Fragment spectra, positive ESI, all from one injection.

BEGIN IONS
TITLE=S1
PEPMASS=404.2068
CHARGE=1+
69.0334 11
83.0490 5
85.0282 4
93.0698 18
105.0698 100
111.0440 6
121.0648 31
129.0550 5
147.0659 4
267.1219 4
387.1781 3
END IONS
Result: Likely formula C22H26O6 ([M+NH4]+, ion C22H30NO6+). Estimated probability 0.97. Observed at 6.3 min.
Structure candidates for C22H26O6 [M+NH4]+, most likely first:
  Cc1ccc(C2OC3COC(c4ccc(C)cc4)OC3C(C(O)CO)O2)cc1 47%
  Cc1ccc(C2OCC(C(O)C(O)C3COC(c4ccc(C)cc4)O3)O2)cc1 9%
  Cc1ccccc1C1OC2COC(c3ccccc3C)OC2C(C(O)CO)O1 4%
  Cc1ccc(C2OCC(C3OC(c4ccc(C)cc4)OC3C(O)CO)O2)cc1 3%
  something else 37%
Assigned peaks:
  69.0334 = C4H5O+
  83.0490 = C5H7O+
  93.0698 = C7H9+
  105.0698 = C8H9+
  111.0440 = C6H7O2+
  121.0648 = C8H9O+
  129.0550 = C6H9O3+
  147.0659 = C6H11O4+

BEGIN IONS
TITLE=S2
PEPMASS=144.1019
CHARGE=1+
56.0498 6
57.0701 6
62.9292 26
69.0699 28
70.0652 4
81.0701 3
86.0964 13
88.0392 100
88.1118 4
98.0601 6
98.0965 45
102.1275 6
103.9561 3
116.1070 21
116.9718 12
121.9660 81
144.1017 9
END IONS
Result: Composition C7H14NO2+; not identified further. Estimated probability 0.98. Observed at 6.2 min.
Assigned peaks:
  56.0498 = C3H6N+
  57.0701 = C4H9+
  69.0699 = C5H9+
  86.0964 = C5H12N+
  88.0392 = C3H6NO2+
  98.0601 = C5H8NO+
  98.0965 = C6H12N+
  116.1070 = C6H14NO+
  144.1017 = precursor

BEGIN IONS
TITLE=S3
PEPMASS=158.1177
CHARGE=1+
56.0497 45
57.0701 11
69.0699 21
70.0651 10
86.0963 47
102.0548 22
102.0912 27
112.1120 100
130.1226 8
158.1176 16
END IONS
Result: Likely formula C8H15NO2 ([M+H]+, ion C8H16NO2+). Estimated probability 0.86. Observed at 6.3 min.
Structure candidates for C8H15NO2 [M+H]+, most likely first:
  2-(ethenylamino)-4-methylpentanoic acid, C=CNC(CC(C)C)C(=O)O 13%
  2-methyl-4-(2-methylpropyl)-1,3-oxazolidin-5-one, CC(C)CC1NC(C)OC1=O 4%
  something else 83%
Assigned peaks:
  56.0497 = C3H6N+
  57.0701 = C4H9+
  69.0699 = C5H9+
  70.0651 = C4H8N+
  86.0963 = C5H12N+
  102.0548 = C4H8NO2+
  102.0912 = C5H12NO+
  112.1120 = C7H14N+
  130.1226 = C7H16NO+
  158.1176 = precursor

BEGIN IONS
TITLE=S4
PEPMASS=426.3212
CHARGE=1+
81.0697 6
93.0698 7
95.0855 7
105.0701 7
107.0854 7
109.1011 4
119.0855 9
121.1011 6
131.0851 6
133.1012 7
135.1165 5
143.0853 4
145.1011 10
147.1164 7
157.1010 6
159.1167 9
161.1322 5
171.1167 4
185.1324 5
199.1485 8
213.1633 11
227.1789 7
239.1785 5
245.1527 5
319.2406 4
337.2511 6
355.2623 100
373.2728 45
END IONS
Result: [M+NH4]+ of cholic acid (C24H40O5); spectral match. CC(CCC(=O)O)C1CCC2C3C(O)CC4CC(O)CCC4(C)C3CC(O)C12C. Class: Lipids and lipid-like molecules > Steroids and steroid derivatives. Observed at 6.3 min.
Assigned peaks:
  81.0697 = C6H9+
  93.0698 = C7H9+
  95.0855 = C7H11+
  105.0701 = C8H9+
  107.0854 = C8H11+
  109.1011 = C8H13+
  119.0855 = C9H11+
  121.1011 = C9H13+
  131.0851 = C10H11+
  133.1012 = C10H13+
  143.0853 = C11H11+
  145.1011 = C11H13+
  147.1164 = C11H15+
  157.1010 = C12H13+
  159.1167 = C12H15+
  161.1322 = C12H17+
  171.1167 = C13H15+
  185.1324 = C14H17+
  199.1485 = C15H19+
  213.1633 = C16H21+
  227.1789 = C17H23+
  355.2623 = C24H35O2+
  373.2728 = C24H37O3+

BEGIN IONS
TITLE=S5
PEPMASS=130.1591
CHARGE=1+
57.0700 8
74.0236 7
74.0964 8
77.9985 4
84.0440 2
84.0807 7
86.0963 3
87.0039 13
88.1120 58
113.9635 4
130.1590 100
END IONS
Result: Composition C8H20N+; not identified further. Likely class: Organonitrogen compounds. Estimated probability 1.00. Observed at 6.2 min.
Assigned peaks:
  57.0700 = C4H9+
  74.0964 = C4H12N+
  86.0963 = C5H12N+
  88.1120 = C5H14N+
  130.1590 = precursor

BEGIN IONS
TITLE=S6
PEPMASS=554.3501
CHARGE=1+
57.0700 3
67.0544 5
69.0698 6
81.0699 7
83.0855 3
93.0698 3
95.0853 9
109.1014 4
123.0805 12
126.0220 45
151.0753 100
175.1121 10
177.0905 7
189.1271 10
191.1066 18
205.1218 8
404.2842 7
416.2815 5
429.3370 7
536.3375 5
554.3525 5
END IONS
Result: Likely formula C30H51NO6S ([M+H]+, ion C30H52NO6S+). Likely class: Prenol lipids. Estimated probability 0.97. Observed at 6.4 min.
Structure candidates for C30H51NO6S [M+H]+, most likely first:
  Cc1c(O)cc2c(c1C)OC(C)(CCCC(C)CCCC(C)CCCC(C)C(=O)NCCS(=O)(=O)O)CC2 (in silico) 20%
  something else 80%
Assigned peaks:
  67.0544 = C5H7+
  69.0698 = C5H9+
  81.0699 = C6H9+
  95.0853 = C7H11+
  123.0805 = C8H11O+
  126.0220 = C2H8NO3S+
  151.0753 = C9H11O2+
  175.1121 = C12H15O+
  177.0905 = C11H13O2+
  189.1271 = C13H17O+
  191.1066 = C12H15O2+
  205.1218 = C13H17O2+
  416.2815 = C22H42NO4S+
  429.3370 = C28H45O3+
  554.3525 = precursor

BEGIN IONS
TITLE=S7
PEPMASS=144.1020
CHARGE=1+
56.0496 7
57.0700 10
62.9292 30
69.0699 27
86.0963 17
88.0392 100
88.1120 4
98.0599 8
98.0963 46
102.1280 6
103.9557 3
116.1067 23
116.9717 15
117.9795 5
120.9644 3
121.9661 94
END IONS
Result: Composition C7H14NO2+; not identified further. Estimated probability 0.98. Observed at 6.3 min.
Assigned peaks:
  56.0496 = C3H6N+
  57.0700 = C4H9+
  69.0699 = C5H9+
  86.0963 = C5H12N+
  88.0392 = C3H6NO2+
  98.0599 = C5H8NO+
  98.0963 = C6H12N+
  116.1067 = C6H14NO+

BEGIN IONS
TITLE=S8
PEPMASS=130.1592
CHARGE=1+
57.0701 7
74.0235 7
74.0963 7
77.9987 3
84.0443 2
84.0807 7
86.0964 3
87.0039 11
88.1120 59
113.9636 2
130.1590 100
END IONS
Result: Composition C8H20N+; not identified further. Likely class: Organonitrogen compounds. Estimated probability 1.00. Observed at 6.3 min.
Assigned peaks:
  57.0701 = C4H9+
  74.0963 = C4H12N+
  86.0964 = C5H12N+
  88.1120 = C5H14N+
  130.1590 = precursor

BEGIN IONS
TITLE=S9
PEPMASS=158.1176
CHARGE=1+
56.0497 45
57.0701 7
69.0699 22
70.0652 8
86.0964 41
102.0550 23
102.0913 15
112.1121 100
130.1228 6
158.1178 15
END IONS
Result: Likely formula C8H15NO2 ([M+H]+, ion C8H16NO2+). Estimated probability 0.87. Observed at 6.3 min.
Structure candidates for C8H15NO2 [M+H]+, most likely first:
  2-(ethenylamino)-4-methylpentanoic acid, C=CNC(CC(C)C)C(=O)O 13%
  2-methyl-4-(2-methylpropyl)-1,3-oxazolidin-5-one, CC(C)CC1NC(C)OC1=O 4%
  something else 83%
Assigned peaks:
  56.0497 = C3H6N+
  57.0701 = C4H9+
  69.0699 = C5H9+
  70.0652 = C4H8N+
  86.0964 = C5H12N+
  102.0550 = C4H8NO2+
  102.0913 = C5H12NO+
  112.1121 = C7H14N+
  130.1228 = C7H16NO+
  158.1178 = precursor

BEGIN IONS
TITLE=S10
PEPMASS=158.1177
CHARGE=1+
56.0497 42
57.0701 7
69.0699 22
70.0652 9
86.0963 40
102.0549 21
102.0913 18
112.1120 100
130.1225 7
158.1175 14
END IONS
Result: Likely formula C8H15NO2 ([M+H]+, ion C8H16NO2+). Estimated probability 0.87. Observed at 6.4 min.
Structure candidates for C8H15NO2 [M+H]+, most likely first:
  2-(ethenylamino)-4-methylpentanoic acid, C=CNC(CC(C)C)C(=O)O 13%
  2-methyl-4-(2-methylpropyl)-1,3-oxazolidin-5-one, CC(C)CC1NC(C)OC1=O 4%
  something else 83%
Assigned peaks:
  56.0497 = C3H6N+
  57.0701 = C4H9+
  69.0699 = C5H9+
  70.0652 = C4H8N+
  86.0963 = C5H12N+
  102.0549 = C4H8NO2+
  102.0913 = C5H12NO+
  112.1120 = C7H14N+
  130.1225 = C7H16NO+
  158.1175 = precursor

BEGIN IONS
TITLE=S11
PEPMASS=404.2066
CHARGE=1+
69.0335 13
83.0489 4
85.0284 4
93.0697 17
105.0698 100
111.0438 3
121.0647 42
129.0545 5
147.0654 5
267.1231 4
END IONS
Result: Likely formula C22H26O6 ([M+NH4]+, ion C22H30NO6+). Estimated probability 0.97. Observed at 6.3 min.
Structure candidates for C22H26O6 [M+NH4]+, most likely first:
  Cc1ccc(C2OC3COC(c4ccc(C)cc4)OC3C(C(O)CO)O2)cc1 47%
  Cc1ccc(C2OCC(C(O)C(O)C3COC(c4ccc(C)cc4)O3)O2)cc1 9%
  Cc1ccccc1C1OC2COC(c3ccccc3C)OC2C(C(O)CO)O1 4%
  Cc1ccc(C2OCC(C3OC(c4ccc(C)cc4)OC3C(O)CO)O2)cc1 3%
  something else 37%
Assigned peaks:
  69.0335 = C4H5O+
  85.0284 = C4H5O2+
  93.0697 = C7H9+
  105.0698 = C8H9+
  121.0647 = C8H9O+
  129.0545 = C6H9O3+
  147.0654 = C6H11O4+

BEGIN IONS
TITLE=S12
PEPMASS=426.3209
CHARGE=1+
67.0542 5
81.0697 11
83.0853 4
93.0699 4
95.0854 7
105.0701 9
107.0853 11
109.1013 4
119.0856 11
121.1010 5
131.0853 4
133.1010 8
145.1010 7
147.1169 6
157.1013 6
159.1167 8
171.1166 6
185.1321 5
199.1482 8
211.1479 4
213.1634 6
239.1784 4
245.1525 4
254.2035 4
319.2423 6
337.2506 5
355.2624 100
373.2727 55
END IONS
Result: [M+NH4]+ of cholic acid (C24H40O5); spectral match. CC(CCC(=O)O)C1CCC2C3C(O)CC4CC(O)CCC4(C)C3CC(O)C12C. Compound class: Lipids and lipid-like molecules > Steroids and steroid derivatives. Observed at 6.3 min.
Assigned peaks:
  67.0542 = C5H7+
  81.0697 = C6H9+
  83.0853 = C6H11+
  93.0699 = C7H9+
  95.0854 = C7H11+
  105.0701 = C8H9+
  107.0853 = C8H11+
  109.1013 = C8H13+
  119.0856 = C9H11+
  121.1010 = C9H13+
  131.0853 = C10H11+
  133.1010 = C10H13+
  145.1010 = C11H13+
  147.1169 = C11H15+
  157.1013 = C12H13+
  159.1167 = C12H15+
  171.1166 = C13H15+
  185.1321 = C14H17+
  199.1482 = C15H19+
  211.1479 = C16H19+
  213.1634 = C16H21+
  355.2624 = C24H35O2+
  373.2727 = C24H37O3+

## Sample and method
Organism: Mus musculus
MS platform: Q Exactive
Title: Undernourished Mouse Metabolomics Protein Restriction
